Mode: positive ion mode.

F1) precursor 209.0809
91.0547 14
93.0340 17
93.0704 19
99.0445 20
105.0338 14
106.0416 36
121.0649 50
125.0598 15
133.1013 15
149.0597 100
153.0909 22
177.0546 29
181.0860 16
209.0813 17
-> Composition C11H13O4+; not identified further. Retention 3.7 min.
Assigned peaks: m/z 91.0547 C7H7+ (C4H6O4 lost); m/z 93.0340 C6H5O+ (C5H8O3 lost); m/z 93.0704 C7H9+ (C4H4O4 lost); m/z 99.0445 C5H7O2+ (C6H6O2 lost); m/z 105.0338 C7H5O+ (C4H8O3 lost); m/z 106.0416 C7H6O+•; m/z 121.0649 C8H9O+ (C3H4O3 lost); m/z 125.0598 C7H9O2+ (C4H4O2 lost); m/z 149.0597 C9H9O2+ (C2H4O2 lost); m/z 153.0909 C9H13O2+ (C2O2 lost); m/z 177.0546 C10H9O3+ (CH4O lost); m/z 181.0860 C10H13O3+ (CO lost); m/z 209.0813 C11H13O4+ (precursor)

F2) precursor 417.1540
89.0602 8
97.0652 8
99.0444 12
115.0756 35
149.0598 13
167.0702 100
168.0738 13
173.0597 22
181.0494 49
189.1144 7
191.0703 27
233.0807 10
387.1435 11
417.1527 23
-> Best ion formula, uncertain: C22H25O8+. Retention 3.7 min.
Chance of each structure for C22H26O9 [M+H-H2O]+: Ciwujiatone, COc1cc(C(=O)C2COC(c3cc(OC)c(O)c(OC)c3)C2CO)cc(OC)c1O 20%; other 80%
Assigned peaks: m/z 89.0602 C4H9O2+; m/z 97.0652 C6H9O+; m/z 99.0444 C5H7O2+; m/z 115.0756 C6H11O2+; m/z 149.0598 C9H9O2+; m/z 167.0702 C9H11O3+; m/z 173.0597 C11H9O2+; m/z 181.0494 C9H9O4+; m/z 191.0703 C11H11O3+; m/z 233.0807 C13H13O4+ (C9H12O4 lost); m/z 387.1435 C21H23O7+ (CH2O lost); m/z 417.1527 C22H25O8+ (precursor)

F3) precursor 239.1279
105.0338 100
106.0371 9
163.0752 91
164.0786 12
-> Ion C13H19O4+, likely [M+H]+ of C13H18O4; structure open. Likely class: Benzene and substituted derivatives. Retention 3.7 min.
Assigned peaks: m/z 105.0338 C7H5O+ (C6H14O3 lost); m/z 163.0752 C10H11O2+ (C3H8O2 lost)

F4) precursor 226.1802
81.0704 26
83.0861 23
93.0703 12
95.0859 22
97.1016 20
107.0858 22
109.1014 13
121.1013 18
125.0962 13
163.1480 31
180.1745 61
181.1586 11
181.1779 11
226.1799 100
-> Level 3: related to the [M+H-H2O]+ ion of Brassylic acid, O=C(O)CCCCCCCCCCCC(=O)O, with +HN -O (-0.9840 Da). Ion formula C13H24NO2+. The link is tentative. Retention 3.8 min.
Assigned peaks: m/z 81.0704 C6H9+ (C7H15NO2 lost); m/z 83.0861 C6H11+ (C7H13NO2 lost); m/z 93.0703 C7H9+ (C6H15NO2 lost); m/z 95.0859 C7H11+ (C6H13NO2 lost); m/z 97.1016 C7H13+ (C6H11NO2 lost); m/z 107.0858 C8H11+ (C5H13NO2 lost); m/z 109.1014 C8H13+ (C5H11NO2 lost); m/z 121.1013 C9H13+ (C4H11NO2 lost); m/z 125.0962 C8H13O+ (C5H11NO lost); m/z 163.1480 C12H19+ (CH5NO2 lost); m/z 180.1745 C12H22N+ (CH2O2 lost); m/z 181.1586 C12H21O+ (CH3NO lost); m/z 226.1799 C13H24NO2+ (precursor)

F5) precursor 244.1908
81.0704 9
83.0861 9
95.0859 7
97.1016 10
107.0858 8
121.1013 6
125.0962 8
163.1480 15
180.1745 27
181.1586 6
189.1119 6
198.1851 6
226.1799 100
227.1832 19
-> Ion C13H26NO3+, likely [M+H]+ of C13H25NO3; structure open. Likely class: Fatty Acyls. Retention 3.8 min.
Chance of each structure for C13H25NO3 [M+H]+: 13-amino-13-oxotridecanoic acid, NC(=O)CCCCCCCCCCCC(=O)O (in silico) 21%; other 79%
Assigned peaks: m/z 81.0704 C6H9+ (C7H17NO3 lost); m/z 83.0861 C6H11+ (C7H15NO3 lost); m/z 95.0859 C7H11+ (C6H15NO3 lost); m/z 97.1016 C7H13+ (C6H13NO3 lost); m/z 107.0858 C8H11+ (C5H15NO3 lost); m/z 121.1013 C9H13+ (C4H13NO3 lost); m/z 125.0962 C8H13O+ (C5H13NO2 lost); m/z 163.1480 C12H19+ (CH7NO3 lost); m/z 180.1745 C12H22N+ (CH2O2 + H2O lost); m/z 181.1586 C12H21O+ (CH5NO2 lost); m/z 198.1851 C12H24NO+ (CH2O2 lost); m/z 226.1799 C13H24NO2+ (H2O lost)

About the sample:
Instrument: Q Exactive
Study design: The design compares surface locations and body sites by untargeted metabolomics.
Run type: blank
Data set: MS Human habitat Group 3
Accession: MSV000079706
